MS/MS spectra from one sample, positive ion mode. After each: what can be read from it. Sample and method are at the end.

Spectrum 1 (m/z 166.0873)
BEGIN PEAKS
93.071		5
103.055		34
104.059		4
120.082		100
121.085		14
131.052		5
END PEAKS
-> Best structure, with high confidence: Phenylalanine, NC(Cc1ccccc1)C(=O)O (C9H11NO2, [M+H]+). Likely class: Carboxylic acids and derivatives. (p = 0.94). Elutes at 0.6 min.
Ranked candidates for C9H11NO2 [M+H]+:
Phenylalanine, NC(Cc1ccccc1)C(=O)O: 0.94
not listed: 0.06
Peak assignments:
m/z 93.071 C7H9+ from *Cc1ccccc1
m/z 103.055 C8H7+ (loss of CH5NO2)
m/z 120.082 C8H10N+ phenylalanine immonium

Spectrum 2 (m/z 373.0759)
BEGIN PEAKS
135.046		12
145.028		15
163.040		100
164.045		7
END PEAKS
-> Likely formula C15H16O11 ([M+H]+, ion C15H17O11+). (p = 0.99). Elutes at 0.8 min.
Ranked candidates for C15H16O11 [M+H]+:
2-O-caffeoylglucaric acid, O=C(C=Cc1ccc(O)c(O)c1)OC(C(=O)O)C(O)C(O)C(O)C(=O)O: 0.48
2-caffeoylaltraric acid, O=C(O)C(O)C(O)C(O)C(O)(C(=O)O)C(=O)C=Cc1ccc(O)c(O)c1: 0.08
O=C(C=Cc1ccc(O)c(O)c1)OC(=O)C(O)C(O)C(O)C(O)C(=O)O: 0.04
not listed: 0.40
Peak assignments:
m/z 145.028 C9H5O2+
m/z 163.040 C9H7O3+

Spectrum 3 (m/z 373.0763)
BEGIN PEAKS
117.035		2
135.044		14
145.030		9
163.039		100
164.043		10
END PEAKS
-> Likely formula C15H16O11 ([M+H]+, ion C15H17O11+). (p = 0.99). Elutes at 0.8 min.
Ranked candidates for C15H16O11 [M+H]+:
2-O-caffeoylglucaric acid, O=C(C=Cc1ccc(O)c(O)c1)OC(C(=O)O)C(O)C(O)C(O)C(=O)O: 0.48
2-caffeoylaltraric acid, O=C(O)C(O)C(O)C(O)C(O)(C(=O)O)C(=O)C=Cc1ccc(O)c(O)c1: 0.08
O=C(C=Cc1ccc(O)c(O)c1)OC(=O)C(O)C(O)C(O)C(O)C(=O)O: 0.04
not listed: 0.40
Peak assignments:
m/z 135.044 C8H7O2+
m/z 145.030 C9H5O2+
m/z 163.039 C9H7O3+

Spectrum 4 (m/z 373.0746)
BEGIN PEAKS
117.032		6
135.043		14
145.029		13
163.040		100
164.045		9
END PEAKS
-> Likely formula C15H16O11 ([M+H]+, ion C15H17O11+). (p = 0.99). Elutes at 0.9 min.
Ranked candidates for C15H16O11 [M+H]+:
2-O-caffeoylglucaric acid, O=C(C=Cc1ccc(O)c(O)c1)OC(C(=O)O)C(O)C(O)C(O)C(=O)O: 0.48
2-caffeoylaltraric acid, O=C(O)C(O)C(O)C(O)C(O)(C(=O)O)C(=O)C=Cc1ccc(O)c(O)c1: 0.08
O=C(C=Cc1ccc(O)c(O)c1)OC(=O)C(O)C(O)C(O)C(O)C(=O)O: 0.04
not listed: 0.40
Peak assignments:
m/z 145.029 C9H5O2+
m/z 163.040 C9H7O3+

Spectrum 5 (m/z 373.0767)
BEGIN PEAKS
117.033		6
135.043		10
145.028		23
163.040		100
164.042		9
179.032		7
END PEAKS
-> Likely formula C15H16O11 ([M+H]+, ion C15H17O11+). (p = 0.99). Elutes at 1.2 min.
Ranked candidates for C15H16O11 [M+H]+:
2-O-caffeoylglucaric acid, O=C(C=Cc1ccc(O)c(O)c1)OC(C(=O)O)C(O)C(O)C(O)C(=O)O: 0.48
2-caffeoylaltraric acid, O=C(O)C(O)C(O)C(O)C(O)(C(=O)O)C(=O)C=Cc1ccc(O)c(O)c1: 0.08
O=C(C=Cc1ccc(O)c(O)c1)OC(=O)C(O)C(O)C(O)C(O)C(=O)O: 0.04
not listed: 0.40
Peak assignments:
m/z 117.033 C8H5O+
m/z 145.028 C9H5O2+
m/z 163.040 C9H7O3+

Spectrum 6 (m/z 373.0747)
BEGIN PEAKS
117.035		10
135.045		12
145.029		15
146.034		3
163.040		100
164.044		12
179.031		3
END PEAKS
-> Likely formula C15H16O11 ([M+H]+, ion C15H17O11+). (p = 0.99). Elutes at 1.3 min.
Ranked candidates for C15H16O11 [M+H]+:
2-O-caffeoylglucaric acid, O=C(C=Cc1ccc(O)c(O)c1)OC(C(=O)O)C(O)C(O)C(O)C(=O)O: 0.48
2-caffeoylaltraric acid, O=C(O)C(O)C(O)C(O)C(O)(C(=O)O)C(=O)C=Cc1ccc(O)c(O)c1: 0.08
O=C(C=Cc1ccc(O)c(O)c1)OC(=O)C(O)C(O)C(O)C(O)C(=O)O: 0.04
not listed: 0.40
Peak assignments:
m/z 117.035 C8H5O+
m/z 135.045 C8H7O2+
m/z 145.029 C9H5O2+
m/z 163.040 C9H7O3+

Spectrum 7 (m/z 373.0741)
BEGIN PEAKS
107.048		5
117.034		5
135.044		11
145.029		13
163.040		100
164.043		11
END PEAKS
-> Likely formula C15H16O11 ([M+H]+, ion C15H17O11+). (p = 0.99). Elutes at 1.3 min.
Ranked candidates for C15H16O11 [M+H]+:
2-O-caffeoylglucaric acid, O=C(C=Cc1ccc(O)c(O)c1)OC(C(=O)O)C(O)C(O)C(O)C(=O)O: 0.48
2-caffeoylaltraric acid, O=C(O)C(O)C(O)C(O)C(O)(C(=O)O)C(=O)C=Cc1ccc(O)c(O)c1: 0.08
O=C(C=Cc1ccc(O)c(O)c1)OC(=O)C(O)C(O)C(O)C(O)C(=O)O: 0.04
not listed: 0.40
Peak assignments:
m/z 117.034 C8H5O+
m/z 135.044 C8H7O2+
m/z 145.029 C9H5O2+
m/z 163.040 C9H7O3+

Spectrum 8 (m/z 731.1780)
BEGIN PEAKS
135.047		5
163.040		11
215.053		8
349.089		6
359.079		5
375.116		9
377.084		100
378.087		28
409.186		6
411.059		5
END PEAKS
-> Composition C32H36NaO18+; not identified further. Likely class: Organooxygen compounds. (p = 1.00). Elutes at 1.9 min.
Peak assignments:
m/z 163.040 C9H7O3+
m/z 215.053 C7H12NaO6+
m/z 359.079 C18H15O8+
m/z 411.059 C17H15O12+

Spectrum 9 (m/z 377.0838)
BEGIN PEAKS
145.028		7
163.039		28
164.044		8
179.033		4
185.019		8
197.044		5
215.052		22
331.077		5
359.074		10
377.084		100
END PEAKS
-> Level 3: C16H18O9 | [M+Na]+ | Chlorogenic Acid or isomer | O=C(C=Cc1ccc(O)c(O)c1)OC1CC(O)(C(=O)O)CC(O)C1O The isomer Cryptochlorogenic acid (O=C(C=Cc1ccc(O)c(O)c1)OC1C(O)CC(O)(C(=O)O)CC1O) fits about as well. Elutes at 2.0 min.
Peak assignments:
m/z 163.039 C9H7O3+
m/z 179.033 C7H8NaO4+ (loss of C9H10O5)
m/z 197.044 C7H10NaO5+ (loss of C9H8O4)
m/z 215.052 C7H12NaO6+ (loss of C9H6O3)
m/z 359.074 C16H16NaO8+ (loss of H2O)
m/z 377.084 precursor

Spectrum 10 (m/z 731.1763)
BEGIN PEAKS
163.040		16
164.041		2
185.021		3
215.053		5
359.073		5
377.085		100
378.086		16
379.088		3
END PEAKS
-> Composition C32H36NaO18+; not identified further. (p = 1.00). Elutes at 2.0 min.
Peak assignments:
m/z 163.040 C9H7O3+
m/z 215.053 C7H12NaO6+

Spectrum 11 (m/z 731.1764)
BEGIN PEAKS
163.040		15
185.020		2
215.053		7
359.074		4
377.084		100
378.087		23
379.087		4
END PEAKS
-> Composition C32H36NaO18+; not identified further. Likely class: Organooxygen compounds. (p = 1.00). Elutes at 2.1 min.
Peak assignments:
m/z 163.040 C9H7O3+
m/z 215.053 C7H12NaO6+
m/z 359.074 C16H16NaO8+

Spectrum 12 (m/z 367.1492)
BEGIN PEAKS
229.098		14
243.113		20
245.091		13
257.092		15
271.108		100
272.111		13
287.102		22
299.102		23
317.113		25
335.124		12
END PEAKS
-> Likely formula C17H22N2O7 ([M+H]+, ion C17H23N2O7+). (p = 0.97). Elutes at 2.1 min.
Peak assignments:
m/z 229.098 C13H13N2O2+ (loss of C4H10O5)
m/z 243.113 C14H15N2O2+ (loss of C3H8O5)
m/z 245.091 C10H15NO6+•
m/z 257.092 C14H13N2O3+ (loss of C3H10O4)
m/z 271.108 C15H15N2O3+ (loss of C2H8O4)
m/z 287.102 C15H15N2O4+ (loss of C2H8O3)
m/z 317.113 C16H17N2O5+ (loss of CH6O2)
m/z 335.124 C16H19N2O6+ (loss of CH4O)

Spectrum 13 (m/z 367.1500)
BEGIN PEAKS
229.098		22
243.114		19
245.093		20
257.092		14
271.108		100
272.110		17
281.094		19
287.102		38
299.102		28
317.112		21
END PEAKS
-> Likely formula C17H22N2O7 ([M+H]+, ion C17H23N2O7+). (p = 0.96). Elutes at 2.2 min.
Peak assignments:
m/z 229.098 C13H13N2O2+ (loss of C4H10O5)
m/z 243.114 C14H15N2O2+ (loss of C3H8O5)
m/z 245.093 C13H13N2O3+ (loss of C4H10O4)
m/z 257.092 C14H13N2O3+ (loss of C3H10O4)
m/z 271.108 C15H15N2O3+ (loss of C2H8O4)
m/z 281.094 C16H13N2O3+ (loss of CH10O4)
m/z 287.102 C15H15N2O4+ (loss of C2H8O3)
m/z 299.102 C16H15N2O4+ (loss of CH8O3)
m/z 317.112 C16H17N2O5+ (loss of CH6O2)

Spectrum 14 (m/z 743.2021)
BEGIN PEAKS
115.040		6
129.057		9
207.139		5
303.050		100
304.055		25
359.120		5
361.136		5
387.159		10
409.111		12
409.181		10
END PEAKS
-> Composition C32H39O20+; not identified further. Likely class: Flavonoids. (p = 1.00). Elutes at 2.3 min.
Peak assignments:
m/z 115.040 C5H7O3+
m/z 207.139 C13H19O2+
m/z 303.050 C15H11O7+
m/z 359.120 C12H23O12+
m/z 361.136 C12H25O12+
m/z 387.159 C25H23O4+

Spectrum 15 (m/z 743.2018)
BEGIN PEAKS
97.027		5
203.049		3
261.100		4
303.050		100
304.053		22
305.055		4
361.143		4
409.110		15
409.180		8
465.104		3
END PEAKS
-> Composition C32H39O20+; not identified further. Likely class: Flavonoids. (p = 1.00). Elutes at 2.3 min.
Peak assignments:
m/z 261.100 C11H17O7+
m/z 303.050 C15H11O7+
m/z 361.143 C23H21O4+

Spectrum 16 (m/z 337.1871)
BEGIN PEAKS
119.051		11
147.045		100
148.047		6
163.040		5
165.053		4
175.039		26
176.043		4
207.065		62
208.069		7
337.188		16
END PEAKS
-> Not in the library, but it fragments like Feruloyl agmatine (COc1cc(C=CC(=O)NCCCCN=C(N)N)ccc1O) offset by +30.0106 = +CH2O. 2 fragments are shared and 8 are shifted. So [M+H]+ of C16H24N4O4. Treat the relationship as a lead only. Elutes at 2.4 min.
Peak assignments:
m/z 147.045 C9H7O2+ (loss of C7H18N4O2)
m/z 175.039 C10H7O3+ (loss of C6H18N4O)
m/z 207.065 C11H11O4+ (loss of C5H14N4)
m/z 337.188 precursor

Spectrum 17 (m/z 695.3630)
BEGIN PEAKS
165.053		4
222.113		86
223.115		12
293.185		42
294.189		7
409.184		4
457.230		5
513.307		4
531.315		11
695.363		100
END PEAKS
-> Likely formula C37H50N4O9 ([M+H]+, ion C37H51N4O9+). Likely class: Phenols. (p = 0.97). Elutes at 2.6 min.
Ranked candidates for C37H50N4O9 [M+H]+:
NCCCN(CCCCN(CCCNC(=O)CCc1ccc(O)c(O)c1)C(=O)CCc1ccc(O)c(O)c1)C(=O)CCc1ccc(O)c(O)c1: 0.19
O=C(CCc1ccc(O)c(O)c1)NCCCNCCCCN(CCCNC(=O)CCc1ccc(O)c(O)c1)C(=O)CCc1ccc(O)c(O)c1 (in silico): 0.19
not listed: 0.62
Peak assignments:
m/z 222.113 C12H16NO3+
m/z 457.230 C20H33N4O8+
m/z 695.363 precursor

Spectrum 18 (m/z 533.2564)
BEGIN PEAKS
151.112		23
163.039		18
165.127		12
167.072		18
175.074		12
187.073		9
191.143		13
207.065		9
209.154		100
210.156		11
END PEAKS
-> Likely formula C25H40O12 ([M+H]+, ion C25H41O12+). Likely class: Fatty Acyls. (p = 0.94). Elutes at 2.6 min.
Peak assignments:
m/z 151.112 C10H15O+
m/z 163.039 C9H7O3+
m/z 165.127 C11H17O+
m/z 167.072 C9H11O3+
m/z 191.143 C13H19O+
m/z 207.065 C11H11O4+
m/z 209.154 C13H21O2+

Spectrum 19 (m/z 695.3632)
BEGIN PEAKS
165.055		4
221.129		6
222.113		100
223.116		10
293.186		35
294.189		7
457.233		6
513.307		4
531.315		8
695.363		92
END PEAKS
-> Likely formula C37H50N4O9 ([M+H]+, ion C37H51N4O9+). (p = 0.97). Elutes at 2.6 min.
Ranked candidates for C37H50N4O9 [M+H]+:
NCCCN(CCCCN(CCCNC(=O)CCc1ccc(O)c(O)c1)C(=O)CCc1ccc(O)c(O)c1)C(=O)CCc1ccc(O)c(O)c1: 0.19
O=C(CCc1ccc(O)c(O)c1)NCCCNCCCCN(CCCNC(=O)CCc1ccc(O)c(O)c1)C(=O)CCc1ccc(O)c(O)c1 (in silico): 0.19
not listed: 0.62
Peak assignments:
m/z 165.055 C9H9O3+
m/z 221.129 C12H17N2O2+
m/z 222.113 C12H16NO3+
m/z 293.186 C16H25N2O3+
m/z 695.363 precursor

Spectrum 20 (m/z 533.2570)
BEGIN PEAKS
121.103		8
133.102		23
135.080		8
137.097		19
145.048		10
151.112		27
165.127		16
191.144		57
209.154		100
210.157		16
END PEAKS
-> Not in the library, but it fragments like Eriojaposide A (CC1=CC(=O)CC(C)(C)C1C=CC(C)OC1OC(COC2OCC(O)C(O)C2O)C(O)C(O)C1O) offset by +30.0106 = +CH2O. 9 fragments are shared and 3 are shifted. That gives C25H40O12 ([M+H]+). The formula is firmer than the structure. Elutes at 2.6 min.
Peak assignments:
m/z 121.103 C9H13+
m/z 133.102 C10H13+
m/z 137.097 C9H13O+
m/z 151.112 C10H15O+
m/z 191.144 C13H19O+
m/z 209.154 C13H21O2+

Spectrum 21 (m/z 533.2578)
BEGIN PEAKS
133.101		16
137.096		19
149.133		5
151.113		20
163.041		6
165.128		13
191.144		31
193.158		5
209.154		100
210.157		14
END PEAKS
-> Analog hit: Eriojaposide A | CC1=CC(=O)CC(C)(C)C1C=CC(C)OC1OC(COC2OCC(O)C(O)C2O)C(O)C(O)C1O | [M+H]+ | delta +30.0106 | +CH2O. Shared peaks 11, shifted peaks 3. Formula C25H40O12, [M+H]+. The link is tentative. Elutes at 2.7 min.
Peak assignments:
m/z 133.101 C10H13+
m/z 137.096 C9H13O+
m/z 149.133 C11H17+
m/z 151.113 C10H15O+
m/z 165.128 C11H17O+
m/z 191.144 C13H19O+
m/z 193.158 C13H21O+
m/z 209.154 C13H21O2+

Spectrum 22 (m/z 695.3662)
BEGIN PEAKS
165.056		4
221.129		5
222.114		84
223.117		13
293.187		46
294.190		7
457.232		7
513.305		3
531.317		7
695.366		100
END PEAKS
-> Likely formula C37H50N4O9 ([M+H]+, ion C37H51N4O9+). Likely class: Phenols. (p = 0.99). Elutes at 2.7 min.
Ranked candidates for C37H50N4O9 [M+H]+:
NCCCN(CCCCN(CCCNC(=O)CCc1ccc(O)c(O)c1)C(=O)CCc1ccc(O)c(O)c1)C(=O)CCc1ccc(O)c(O)c1: 0.19
O=C(CCc1ccc(O)c(O)c1)NCCCNCCCCN(CCCNC(=O)CCc1ccc(O)c(O)c1)C(=O)CCc1ccc(O)c(O)c1 (in silico): 0.19
not listed: 0.62
Peak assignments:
m/z 165.056 C9H9O3+
m/z 221.129 C12H17N2O2+
m/z 222.114 C12H16NO3+
m/z 293.187 C16H25N2O3+
m/z 457.232 C20H33N4O8+
m/z 695.366 precursor

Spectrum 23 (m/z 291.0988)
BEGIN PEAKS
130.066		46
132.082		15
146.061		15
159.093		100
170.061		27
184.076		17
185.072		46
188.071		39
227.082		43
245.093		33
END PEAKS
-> Composition C14H15N2O5+; not identified further. (p = 1.00). Elutes at 2.7 min.
Peak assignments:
m/z 130.066 C9H8N+ (loss of C5H7NO5)
m/z 132.082 C9H10N+ (loss of C5H5NO5)
m/z 146.061 C9H8NO+ (loss of C5H7NO4)
m/z 159.093 C10H11N2+ (loss of C4H4O5)
m/z 170.061 C11H8NO+ (loss of C3H7NO4)
m/z 184.076 C12H10NO+ (loss of C2H5NO4)
m/z 185.072 C11H9N2O+ (loss of C3H6O4)
m/z 188.071 C11H10NO2+ (loss of C3H5NO3)
m/z 227.082 C13H11N2O2+ (loss of CH2O2 + H2O)
m/z 245.093 C13H13N2O3+ (loss of CH2O2)

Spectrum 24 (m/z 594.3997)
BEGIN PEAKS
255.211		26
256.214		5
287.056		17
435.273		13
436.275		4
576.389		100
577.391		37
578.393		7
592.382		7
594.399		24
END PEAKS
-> Likely formula C33H55NO8 ([M+H]+, ion C33H56NO8+). Likely class: Steroids and steroid derivatives. (p = 0.93). Elutes at 3.0 min.
Ranked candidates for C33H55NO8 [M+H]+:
CC1CNC2(OC3CC4C5CCC6CC(OC7OC(CO)C(O)C(O)C7O)CCC6(C)C5CCC4(C)C3C2C)C(O)C1 (in silico): 0.18
not listed: 0.82
Peak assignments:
m/z 255.211 C19H27+
m/z 287.056 C15H11O6+
m/z 576.389 C33H54NO7+ (loss of H2O)
m/z 594.399 precursor

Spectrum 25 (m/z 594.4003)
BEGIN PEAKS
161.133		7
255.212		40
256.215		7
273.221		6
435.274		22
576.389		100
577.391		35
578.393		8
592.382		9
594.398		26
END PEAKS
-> Likely formula C33H55NO8 ([M+H]+, ion C33H56NO8+). Likely class: Steroids and steroid derivatives. (p = 0.94). Elutes at 3.0 min.
Ranked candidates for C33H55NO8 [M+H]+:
CC1CNC2(OC3CC4C5CCC6CC(OC7OC(CO)C(O)C(O)C7O)CCC6(C)C5CCC4(C)C3C2C)C(O)C1 (in silico): 0.18
not listed: 0.82
Peak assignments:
m/z 161.133 C12H17+
m/z 255.212 C19H27+
m/z 273.221 C19H29O+
m/z 435.274 C25H39O6+ (loss of C8H17NO2)
m/z 576.389 C33H54NO7+ (loss of H2O)
m/z 594.398 precursor

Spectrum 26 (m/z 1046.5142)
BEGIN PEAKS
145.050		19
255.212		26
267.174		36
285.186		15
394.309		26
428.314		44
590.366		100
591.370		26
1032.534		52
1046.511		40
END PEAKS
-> Composition C50H80NO22+; not identified further. Likely class: Steroids and steroid derivatives. (p = 0.92). Elutes at 3.1 min.
Peak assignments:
m/z 145.050 C6H9O4+
m/z 255.212 C19H27+
m/z 267.174 C19H23O+
m/z 285.186 C19H25O2+
m/z 394.309 C24H42O4+•
m/z 1046.511 precursor

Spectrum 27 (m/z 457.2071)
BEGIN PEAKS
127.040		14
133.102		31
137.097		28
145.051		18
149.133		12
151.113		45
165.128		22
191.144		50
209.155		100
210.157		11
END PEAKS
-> Likely formula C22H32O10 ([M+H]+, ion C22H33O10+). (p = 0.92). Elutes at 3.2 min.
Ranked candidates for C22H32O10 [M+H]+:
CC1=CC(=O)CC(C)(C)C1C=CC(C)OC1OC(COC(=O)CC(=O)O)C(O)C(O)C1O (in silico): 0.19
not listed: 0.81
Peak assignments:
m/z 127.040 C6H7O3+
m/z 133.102 C10H13+
m/z 137.097 C9H13O+
m/z 145.051 C6H9O4+
m/z 149.133 C11H17+
m/z 151.113 C10H15O+
m/z 165.128 C11H17O+
m/z 191.144 C13H19O+
m/z 209.155 C13H21O2+

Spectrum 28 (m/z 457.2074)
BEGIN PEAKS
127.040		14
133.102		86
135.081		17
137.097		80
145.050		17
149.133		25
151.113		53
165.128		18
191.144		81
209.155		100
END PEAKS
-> Composition C22H33O10+; not identified further. Likely class: Fatty Acyls. (p = 1.00). Elutes at 3.2 min.
Peak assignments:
m/z 127.040 C6H7O3+
m/z 133.102 C10H13+
m/z 135.081 C9H11O+
m/z 137.097 C9H13O+
m/z 145.050 C6H9O4+
m/z 149.133 C11H17+
m/z 151.113 C10H15O+
m/z 165.128 C11H17O+
m/z 191.144 C13H19O+
m/z 209.155 C13H21O2+

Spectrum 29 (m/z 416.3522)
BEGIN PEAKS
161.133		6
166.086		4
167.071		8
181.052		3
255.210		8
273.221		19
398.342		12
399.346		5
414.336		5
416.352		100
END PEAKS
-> Composition C27H46NO2+; not identified further. May be an in-source fragment. (p = 1.00). Elutes at 3.2 min.
Peak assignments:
m/z 161.133 C12H17+
m/z 166.086 C9H12NO2+
m/z 255.210 C19H27+ (loss of C8H19NO2)
m/z 273.221 C19H29O+ (loss of C8H17NO)
m/z 398.342 C27H44NO+ (loss of H2O)
m/z 416.352 precursor

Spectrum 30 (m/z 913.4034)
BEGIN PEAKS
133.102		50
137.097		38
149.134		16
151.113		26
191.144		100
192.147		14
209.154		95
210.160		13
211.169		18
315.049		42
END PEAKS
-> Composition C44H65O20+; not identified further. (p = 0.92). Elutes at 3.2 min.
Ranked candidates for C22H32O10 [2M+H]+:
CC1=CC(=O)CC(C)(C)C1C=CC(C)OC1OC(COC(=O)CC(=O)O)C(O)C(O)C1O (in silico): 0.19
not listed: 0.81
Peak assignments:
m/z 133.102 C10H13+
m/z 137.097 C9H13O+
m/z 149.134 C11H17+
m/z 151.113 C10H15O+
m/z 191.144 C13H19O+
m/z 209.154 C13H21O2+

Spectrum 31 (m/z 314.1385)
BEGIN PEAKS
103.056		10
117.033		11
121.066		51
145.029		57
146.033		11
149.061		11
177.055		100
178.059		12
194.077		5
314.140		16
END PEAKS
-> feruloyltyramine, C18H19NO4, [M+H]+, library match (level 2). SMILES COc1cc(C=CC(=O)NCCc2ccc(O)cc2)ccc1O Regioisomers cannot be ruled out by MS2. Belongs to Phenols. Elutes at 3.3 min.
Peak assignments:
m/z 117.033 C8H5O+ (loss of C10H15NO3)
m/z 121.066 C8H9O+ from *CCc1ccc(O)cc1
m/z 145.029 C9H5O2+ (loss of C9H15NO2)
m/z 149.061 C9H9O2+ from *C=Cc1ccc(O)c(OC)c1
m/z 177.055 C10H9O3+ feruloyl acylium
m/z 314.140 precursor

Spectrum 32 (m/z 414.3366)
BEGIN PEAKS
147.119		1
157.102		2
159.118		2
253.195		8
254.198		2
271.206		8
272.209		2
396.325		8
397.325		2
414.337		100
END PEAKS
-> Putatively Solasodine (C27H43NO2, [M+H]+): CC1CCC2(NC1)OC1CC3C4CC=C5CC(O)CCC5(C)C4CCC3(C)C1C2C No standard was run, so an isomer is possible. Elutes at 3.4 min.
Peak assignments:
m/z 157.102 C12H13+
m/z 159.118 C12H15+
m/z 253.195 C19H25+ (loss of C8H19NO2)
m/z 271.206 C19H27O+ (loss of C8H17NO)
m/z 396.325 C27H42NO+ (loss of H2O)
m/z 414.337 precursor

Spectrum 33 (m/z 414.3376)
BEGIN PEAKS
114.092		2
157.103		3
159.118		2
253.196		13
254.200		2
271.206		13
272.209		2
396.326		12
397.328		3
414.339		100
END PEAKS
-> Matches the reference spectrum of Solasodine. Formula C27H43NO2, ion [M+H]+, structure CC1CCC2(NC1)OC1CC3C4CC=C5CC(O)CCC5(C)C4CCC3(C)C1C2C. A positional isomer or stereoisomer could give the same spectrum. Belongs to Lipids and lipid-like molecules / Steroids and steroid derivatives. Elutes at 3.4 min.
Peak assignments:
m/z 157.103 C12H13+
m/z 159.118 C12H15+
m/z 253.196 C19H25+ (loss of C8H19NO2)
m/z 271.206 C19H27O+ (loss of C8H17NO)
m/z 396.326 C27H42NO+ (loss of H2O)
m/z 414.339 precursor

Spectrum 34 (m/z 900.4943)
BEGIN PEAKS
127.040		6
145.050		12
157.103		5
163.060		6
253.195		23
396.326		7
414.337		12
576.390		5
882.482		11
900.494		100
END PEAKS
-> Likely formula C45H73NO17 ([M+H]+, ion C45H74NO17+). Likely class: Steroids and steroid derivatives. (p = 0.98). Elutes at 3.4 min.
Ranked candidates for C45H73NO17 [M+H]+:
CC1CCC2(NC1)OC1CC3C4CC=C5CC(OC6OC(CO)C(OC7OC(CO)C(O)C(O)C7OC7OC(CO)C(O)C(O)C7O)C(O)C6O)CCC5(C)C4CCC3(C)C1C2C (in silico): 0.08
CC1CCC2(NC1)OC1CC3C4CC=C5CC(OC6OC(CO)C(O)C(OC7OC(CO)C(O)C(O)C7O)C6OC6OC(CO)C(O)C(O)C6O)CCC5(C)C4CCC3(C)C1C2C (in silico): 0.06
CC1CCC2(NC1)OC1CC3C4CC=C5CC(OC6OC(CO)C(O)C(OC7OC(CO)C(O)C(O)C7O)C6OC6OC(C)C(O)C(O)C6(O)O)CCC5(C)C4CCC3(C)C1C2C: 0.03
not listed: 0.83
Peak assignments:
m/z 127.040 C6H7O3+
m/z 145.050 C6H9O4+
m/z 157.103 C12H13+
m/z 163.060 C6H11O5+
m/z 253.195 C19H25+
m/z 396.326 C27H42NO+
m/z 414.337 C27H44NO2+
m/z 576.390 C33H54NO7+
m/z 900.494 precursor

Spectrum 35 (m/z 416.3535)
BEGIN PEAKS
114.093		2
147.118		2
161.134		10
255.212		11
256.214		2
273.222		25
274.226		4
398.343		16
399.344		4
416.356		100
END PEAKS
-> Neutral formula C27H45NO2 ([M+H]+); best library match Tomatidine, SMILES C12CC3OC4(CCC(C)CN4)C(C)C3C1(C)CCC1C2CCC2CC(O)CCC21C. Stereochemistry is not determined. Elutes at 3.4 min.
Peak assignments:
m/z 114.093 C6H12NO+
m/z 147.118 C11H15+
m/z 161.134 C12H17+
m/z 255.212 C19H27+ (loss of C8H19NO2)
m/z 273.222 C19H29O+ (loss of C8H17NO)
m/z 398.343 C27H44NO+ (loss of H2O)
m/z 416.356 precursor

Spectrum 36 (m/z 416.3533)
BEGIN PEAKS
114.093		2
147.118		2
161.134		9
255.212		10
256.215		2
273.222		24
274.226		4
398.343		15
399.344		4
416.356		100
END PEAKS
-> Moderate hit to Tomatidine, CC1CCC2(NC1)OC1CC3C4CCC5CC(O)CCC5(C)C4CCC3(C)C1C2C; C27H45NO2 as [M+H]+. The formula is firmer than the structure. Elutes at 3.5 min.
Peak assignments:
m/z 147.118 C11H15+
m/z 161.134 C12H17+
m/z 255.212 C19H27+ (loss of C8H19NO2)
m/z 273.222 C19H29O+ (loss of C8H17NO)
m/z 398.343 C27H44NO+ (loss of H2O)
m/z 416.356 precursor

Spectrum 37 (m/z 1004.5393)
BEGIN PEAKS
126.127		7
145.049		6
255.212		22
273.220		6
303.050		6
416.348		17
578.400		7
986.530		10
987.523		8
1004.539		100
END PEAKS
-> Likely formula C49H81NO20 ([M+H]+, ion C49H82NO20+). (p = 0.93). Elutes at 3.6 min.
Peak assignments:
m/z 255.212 C19H27+
m/z 303.050 C15H11O7+
m/z 416.348 C31H44+•
m/z 578.400 C37H54O5+•
m/z 986.530 C49H80NO19+ (loss of H2O)
m/z 987.523 C49H79O20+ (loss of NH3)
m/z 1004.539 precursor

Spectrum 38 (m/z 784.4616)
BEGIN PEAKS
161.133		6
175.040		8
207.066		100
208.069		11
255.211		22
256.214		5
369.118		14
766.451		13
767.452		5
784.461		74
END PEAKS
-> Likely formula C44H65NO11 ([M+H]+, ion C44H66NO11+). Likely class: Steroids and steroid derivatives. (p = 0.92). Elutes at 3.7 min.
Ranked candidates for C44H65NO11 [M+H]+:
COc1cc(C=CC(=O)OCC2OC(OC3CCC4(C)C(CCC5C4CCC4(C)C5CC5OC6(CCC(C)CN6)C(C)C54)C3)C(O)C(O)C2O)cc(OC)c1O (in silico): 0.14
COc1cc(C=CC(=O)OC2C(OC3CCC4(C)C(CCC5C4CCC4(C)C5CC5OC6(CCC(C)CN6)C(C)C54)C3)OC(CO)C(O)C2O)cc(OC)c1O (in silico): 0.05
not listed: 0.81
Peak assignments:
m/z 161.133 C12H17+
m/z 175.040 C10H7O3+
m/z 207.066 C11H11O4+
m/z 255.211 C19H27+
m/z 369.118 C17H21O9+
m/z 766.451 C44H64NO10+ (loss of H2O)
m/z 784.461 precursor

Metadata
Sample origin: Solanum lycopersicum
Instrument: maXis
Preparation in this study: Tissue extracted in 2:2:1 ethyl acetate:methanol:water with bead beating, dried, resuspended in 9:1 methanol:water; C18 Kinetex UHPLC, water/acetonitrile formic acid gradient, Bruker maXis QTOF ESI positive DDA.
Material: petiole
Method: maXis QTOF, C18, positive mode
Dataset: 3D Nightshade MaXis
Tags: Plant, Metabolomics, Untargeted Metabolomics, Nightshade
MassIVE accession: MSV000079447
